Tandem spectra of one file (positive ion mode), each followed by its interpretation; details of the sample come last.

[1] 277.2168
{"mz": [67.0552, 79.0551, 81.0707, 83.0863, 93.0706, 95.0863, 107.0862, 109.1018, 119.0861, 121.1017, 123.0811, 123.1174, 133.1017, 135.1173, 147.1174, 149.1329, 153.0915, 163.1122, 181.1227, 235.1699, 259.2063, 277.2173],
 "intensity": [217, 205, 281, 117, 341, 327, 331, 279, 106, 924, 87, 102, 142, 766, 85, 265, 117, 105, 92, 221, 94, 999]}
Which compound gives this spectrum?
Main product ions: 135.1173 C10H15+, 121.1017 C9H13+, 107.0862 C8H11+, 93.0706 C7H9+. The ion is C18H29O2+. Eluted at 15.2 min.

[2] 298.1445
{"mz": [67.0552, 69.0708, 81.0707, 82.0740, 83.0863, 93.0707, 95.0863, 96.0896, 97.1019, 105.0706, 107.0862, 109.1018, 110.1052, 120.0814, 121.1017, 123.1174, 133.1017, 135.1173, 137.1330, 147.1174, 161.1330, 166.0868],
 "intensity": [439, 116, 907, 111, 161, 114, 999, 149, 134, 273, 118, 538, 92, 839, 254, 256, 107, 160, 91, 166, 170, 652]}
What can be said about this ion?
Fragment formulas: 95.0863 C7H11+, 81.0707 C6H9+. Lipid FA 9:4 amide of phenylalanine (C18H19NO3, [M+H]+), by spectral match. Eluted at 15.2 min.

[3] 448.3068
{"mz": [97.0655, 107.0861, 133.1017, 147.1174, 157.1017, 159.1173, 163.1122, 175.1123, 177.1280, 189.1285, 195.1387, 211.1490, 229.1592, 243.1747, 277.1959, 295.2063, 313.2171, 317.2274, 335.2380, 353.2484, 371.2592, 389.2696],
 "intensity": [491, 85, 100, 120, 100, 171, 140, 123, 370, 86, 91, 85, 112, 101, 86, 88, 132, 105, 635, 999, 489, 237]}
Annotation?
Peaks explained: 353.2484 C24H33O2+, 335.2380 C24H31O+, 97.0655 C6H9O+. The ion is C26H42NO5+. Eluted at 15.3 min.

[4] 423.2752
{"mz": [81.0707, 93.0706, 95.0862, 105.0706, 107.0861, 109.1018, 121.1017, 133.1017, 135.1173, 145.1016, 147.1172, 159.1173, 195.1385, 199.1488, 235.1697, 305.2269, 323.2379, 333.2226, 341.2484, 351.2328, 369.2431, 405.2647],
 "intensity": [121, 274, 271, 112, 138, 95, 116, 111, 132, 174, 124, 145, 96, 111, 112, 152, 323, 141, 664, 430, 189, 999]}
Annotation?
Fragments: 405.2647 C24H37O5+, 351.2328 C24H31O2+, 341.2484 C23H33O2+, 323.2379 C23H31O+. Ion C24H39O6+, likely [M+H]+ of C24H38O6; structure open. Eluted at 15.3 min.

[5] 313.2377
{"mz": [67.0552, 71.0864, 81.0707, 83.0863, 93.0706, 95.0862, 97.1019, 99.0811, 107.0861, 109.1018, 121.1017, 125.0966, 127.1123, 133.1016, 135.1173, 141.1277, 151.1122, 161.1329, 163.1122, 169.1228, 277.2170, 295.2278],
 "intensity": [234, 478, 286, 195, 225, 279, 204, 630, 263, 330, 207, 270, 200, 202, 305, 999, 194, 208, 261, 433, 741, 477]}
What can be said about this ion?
Fragments: 277.2170 C18H29O2+, 99.0811 C6H11O+. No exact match. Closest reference: FA 18:2;O3 ([M+H-H2O]+ 311.2217), shifted by +2.0157 (+H2). Ion formula C18H33O4+. Treat the relationship as a lead only. Eluted at 15.3 min.

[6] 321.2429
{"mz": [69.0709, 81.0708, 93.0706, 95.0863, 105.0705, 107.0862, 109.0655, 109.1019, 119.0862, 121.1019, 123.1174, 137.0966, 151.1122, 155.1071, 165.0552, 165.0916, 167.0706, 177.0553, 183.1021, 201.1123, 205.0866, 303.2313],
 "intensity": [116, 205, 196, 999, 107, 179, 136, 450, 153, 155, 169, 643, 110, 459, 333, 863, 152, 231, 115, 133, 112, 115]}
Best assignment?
Peaks explained: 165.0916 C10H13O2+, 95.0863 C7H11+. The ion is C20H33O3+. Eluted at 15.3 min.

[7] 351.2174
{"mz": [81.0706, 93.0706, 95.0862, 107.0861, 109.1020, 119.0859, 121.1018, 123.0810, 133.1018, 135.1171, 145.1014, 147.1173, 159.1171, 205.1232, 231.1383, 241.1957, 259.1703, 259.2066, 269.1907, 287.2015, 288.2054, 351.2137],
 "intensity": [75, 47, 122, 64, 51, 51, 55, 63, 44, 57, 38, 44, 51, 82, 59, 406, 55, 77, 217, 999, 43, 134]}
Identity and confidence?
Fragment formulas: 287.2015 C19H27O2+, 241.1957 C18H25+. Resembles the [M+H]+ spectrum of Gibberellin A12 (C=C1CC23CC1CCC2C1(C)CCCC(C)(C(=O)O)C1C3C(=O)O, m/z 333.2060); the precursor differs by +H2O. That gives C20H31O5+. Most simply water added: a hydrated form, or a less dehydrated ion of the same compound, position undetermined. The link is tentative. Eluted at 15.3 min.

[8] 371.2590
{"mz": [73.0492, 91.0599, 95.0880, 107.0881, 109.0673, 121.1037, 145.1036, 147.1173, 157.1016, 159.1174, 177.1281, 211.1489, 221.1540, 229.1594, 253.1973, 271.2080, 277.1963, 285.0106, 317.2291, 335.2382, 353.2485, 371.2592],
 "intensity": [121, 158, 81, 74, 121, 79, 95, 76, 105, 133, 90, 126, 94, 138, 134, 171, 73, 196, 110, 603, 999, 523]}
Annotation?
The ion is C24H35O3+. Eluted at 15.3 min.

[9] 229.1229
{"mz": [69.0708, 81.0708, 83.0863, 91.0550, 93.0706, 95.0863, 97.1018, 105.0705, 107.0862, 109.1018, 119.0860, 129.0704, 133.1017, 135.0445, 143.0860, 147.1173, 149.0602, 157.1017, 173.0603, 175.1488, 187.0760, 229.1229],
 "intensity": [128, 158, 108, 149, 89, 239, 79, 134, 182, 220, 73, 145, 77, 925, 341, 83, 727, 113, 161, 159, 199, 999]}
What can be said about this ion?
Fragment formulas: 149.0602 C9H9O2+, 135.0445 C8H7O2+. The ion is C15H17O2+. Eluted at 15.3 min.

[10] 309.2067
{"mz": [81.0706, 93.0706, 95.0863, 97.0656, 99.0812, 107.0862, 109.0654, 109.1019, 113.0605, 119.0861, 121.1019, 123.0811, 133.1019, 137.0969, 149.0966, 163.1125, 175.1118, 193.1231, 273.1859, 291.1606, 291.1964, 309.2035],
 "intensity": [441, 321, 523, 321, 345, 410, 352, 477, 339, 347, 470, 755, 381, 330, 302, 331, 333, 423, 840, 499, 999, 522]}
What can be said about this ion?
Not annotated. Eluted at 15.4 min.

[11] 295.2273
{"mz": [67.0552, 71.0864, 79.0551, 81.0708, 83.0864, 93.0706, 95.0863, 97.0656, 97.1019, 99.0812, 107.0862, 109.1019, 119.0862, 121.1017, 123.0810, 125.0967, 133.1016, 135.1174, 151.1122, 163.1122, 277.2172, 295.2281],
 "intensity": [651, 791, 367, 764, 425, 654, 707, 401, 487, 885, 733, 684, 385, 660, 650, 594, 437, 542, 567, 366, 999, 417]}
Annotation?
Fragments: 277.2172 C18H29O2+, 99.0812 C6H11O+, 81.0708 C6H9+, 71.0864 C5H11+. The ion is C18H31O3+. Eluted at 15.4 min.

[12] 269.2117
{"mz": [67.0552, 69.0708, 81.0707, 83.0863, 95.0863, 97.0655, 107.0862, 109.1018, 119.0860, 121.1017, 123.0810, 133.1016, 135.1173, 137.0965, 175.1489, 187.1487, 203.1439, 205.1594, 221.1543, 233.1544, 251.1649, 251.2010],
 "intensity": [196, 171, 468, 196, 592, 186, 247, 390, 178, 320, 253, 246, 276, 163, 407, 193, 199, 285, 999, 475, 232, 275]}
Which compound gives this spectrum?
Peaks explained: 221.1543 C14H21O2+, 175.1489 C13H19+, 121.1017 C9H13+, 109.1018 C8H13+, 95.0863 C7H11+, 81.0707 C6H9+. The ion is C16H29O3+. Eluted at 15.4 min.

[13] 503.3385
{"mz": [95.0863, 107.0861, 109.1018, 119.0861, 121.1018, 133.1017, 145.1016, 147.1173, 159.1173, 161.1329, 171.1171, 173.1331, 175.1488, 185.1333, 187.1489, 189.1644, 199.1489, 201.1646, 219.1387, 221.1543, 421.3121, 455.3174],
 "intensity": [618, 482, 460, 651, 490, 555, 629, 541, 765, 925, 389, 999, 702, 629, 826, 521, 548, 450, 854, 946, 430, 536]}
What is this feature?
Peaks explained: 221.1543 C14H21O2+, 173.1331 C13H17+, 161.1329 C12H17+. Formula C30H46O6, ion [M+H]+. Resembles ilexgeninA (C12(C)CCC3(C(=O)O)CCC(C)C(C)(O)C3C1=CCC1C3(C)CCC(O)C(C)(C(=O)O)C3CCC12C) but not peak for peak; possibly an isomer. Belongs to Lipids and lipid-like molecules / Prenol lipids. Eluted at 15.4 min.

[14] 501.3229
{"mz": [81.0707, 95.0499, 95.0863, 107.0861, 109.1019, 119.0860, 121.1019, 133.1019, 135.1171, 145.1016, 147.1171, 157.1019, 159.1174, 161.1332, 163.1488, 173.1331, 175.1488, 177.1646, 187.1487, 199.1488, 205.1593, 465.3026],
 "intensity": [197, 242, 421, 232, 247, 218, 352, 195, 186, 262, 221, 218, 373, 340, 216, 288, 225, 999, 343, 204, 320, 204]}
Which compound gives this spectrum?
Peaks explained: 187.1487 C14H19+, 177.1646 C13H21+, 161.1332 C12H17+, 159.1174 C12H15+, 121.1019 C9H13+, 95.0863 C7H11+. The ion is C30H45O6+. Likely class: Prenol lipids. Eluted at 15.4 min.

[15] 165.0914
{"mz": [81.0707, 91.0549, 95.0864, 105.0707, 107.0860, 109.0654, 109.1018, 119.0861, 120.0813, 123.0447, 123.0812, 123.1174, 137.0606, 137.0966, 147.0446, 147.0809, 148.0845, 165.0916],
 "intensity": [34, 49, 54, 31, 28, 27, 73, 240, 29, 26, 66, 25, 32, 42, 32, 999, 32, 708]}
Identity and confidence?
Peaks explained: 147.0809 C10H11O+, 119.0861 C9H11+, 109.1018 C8H13+. The ion is C10H13O2+. Eluted at 15.5 min.

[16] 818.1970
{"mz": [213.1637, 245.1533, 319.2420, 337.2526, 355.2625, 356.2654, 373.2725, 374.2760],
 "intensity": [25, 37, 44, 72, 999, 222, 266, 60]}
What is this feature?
Unassigned. Eluted at 15.5 min.

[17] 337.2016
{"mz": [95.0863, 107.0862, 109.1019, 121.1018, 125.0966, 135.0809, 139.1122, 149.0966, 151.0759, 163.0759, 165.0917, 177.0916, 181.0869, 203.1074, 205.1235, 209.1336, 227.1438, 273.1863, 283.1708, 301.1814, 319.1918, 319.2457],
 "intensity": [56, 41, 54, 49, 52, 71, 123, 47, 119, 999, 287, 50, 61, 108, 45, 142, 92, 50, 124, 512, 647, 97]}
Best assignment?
Fragments: 319.1918 C19H27O4+, 301.1814 C19H25O3+, 163.0759 C10H11O2+. The ion is C19H29O5+. Eluted at 15.5 min.

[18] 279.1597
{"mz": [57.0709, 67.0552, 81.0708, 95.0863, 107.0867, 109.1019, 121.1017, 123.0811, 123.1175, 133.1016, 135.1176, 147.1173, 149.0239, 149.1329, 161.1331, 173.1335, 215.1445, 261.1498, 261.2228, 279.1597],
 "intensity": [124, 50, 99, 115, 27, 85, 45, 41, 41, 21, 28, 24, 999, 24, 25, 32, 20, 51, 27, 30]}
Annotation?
Fragment formulas: 149.0239 C8H5O3+, 95.0863 C7H11+, 81.0708 C6H9+. C16H22O4, [M+H]+: Dibutyl phthalate or an isomer (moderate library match). CCCCOC(=O)c1ccccc1C(=O)OCCCC. Belongs to Benzenoids > Benzene and substituted derivatives. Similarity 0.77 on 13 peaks. Eluted at 15.5 min.

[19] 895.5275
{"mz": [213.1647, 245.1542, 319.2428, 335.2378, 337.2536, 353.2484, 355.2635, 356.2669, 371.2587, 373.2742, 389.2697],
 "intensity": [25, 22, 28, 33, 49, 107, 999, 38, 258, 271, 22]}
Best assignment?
Unknown. Eluted at 15.6 min.

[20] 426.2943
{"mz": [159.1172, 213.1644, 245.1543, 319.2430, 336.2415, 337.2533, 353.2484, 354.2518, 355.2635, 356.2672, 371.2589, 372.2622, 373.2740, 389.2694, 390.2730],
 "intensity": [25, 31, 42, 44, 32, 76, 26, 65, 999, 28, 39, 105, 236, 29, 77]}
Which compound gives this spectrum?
Unassigned. Eluted at 15.6 min.

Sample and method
Organism or sample type: Mus musculus
Acquired on: Q-Exactive
Study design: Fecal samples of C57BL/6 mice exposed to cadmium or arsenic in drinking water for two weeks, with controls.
Time: 2 weeks exposure
Material: feces
Strain: C57BL/6
Method: nanoLC Q-Exactive positive DDA
Medium: drinking water
Dataset: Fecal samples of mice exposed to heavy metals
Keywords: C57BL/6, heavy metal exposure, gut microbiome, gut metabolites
